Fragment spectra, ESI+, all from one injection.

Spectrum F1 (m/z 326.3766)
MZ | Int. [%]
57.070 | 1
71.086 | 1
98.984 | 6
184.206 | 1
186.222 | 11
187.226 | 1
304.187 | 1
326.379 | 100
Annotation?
Didecyl-dimethylammonium, CCCCCCCCCC[N+](C)(C)CCCCCCCCCC or a close isomer (C22H48N, [M]+). Retention 535 s.
Structure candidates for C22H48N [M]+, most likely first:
91% Didecyl-dimethylammonium, CCCCCCCCCC[N+](C)(C)CCCCCCCCCC
9% other

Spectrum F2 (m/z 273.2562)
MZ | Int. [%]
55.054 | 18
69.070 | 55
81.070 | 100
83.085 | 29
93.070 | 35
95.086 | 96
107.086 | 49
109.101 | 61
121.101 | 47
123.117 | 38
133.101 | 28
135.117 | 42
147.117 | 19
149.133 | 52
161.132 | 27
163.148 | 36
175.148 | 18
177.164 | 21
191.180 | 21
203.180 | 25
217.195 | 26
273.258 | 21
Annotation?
Ion formula C20H33+; adduct and structure open. Retention 576 s.

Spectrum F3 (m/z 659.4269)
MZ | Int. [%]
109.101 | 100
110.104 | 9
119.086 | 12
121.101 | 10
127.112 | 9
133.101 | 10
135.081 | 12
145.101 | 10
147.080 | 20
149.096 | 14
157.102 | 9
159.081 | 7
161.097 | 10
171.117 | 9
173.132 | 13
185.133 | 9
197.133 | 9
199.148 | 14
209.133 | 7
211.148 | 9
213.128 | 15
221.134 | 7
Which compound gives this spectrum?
Level 2: Fucoxanthin | C42H58O6 | [M+H]+ | CC(=O)OC1CC(C)(C)C(=C=CC(C)=CC=CC(C)=CC=CC=C(C)C=CC=C(C)C(=O)CC23OC2(C)CC(O)CC3(C)C)C(C)(O)C1. (Lipids and lipid-like molecules > Prenol lipids). Retention 595 s.

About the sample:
Sample origin: Taonia atomaria
Instrument: LCMS-qTOF
Preparation in this study: Algal surface extracted for 5 s in methanol; analysed by LC-qTOF mass spectrometry.
Material: algal surface extract
Extract: methanol, 5 s surface dip
Project: Taonia atomaria EMPREINTES project
Tags: Seaweed Surface Metabolomics
Repository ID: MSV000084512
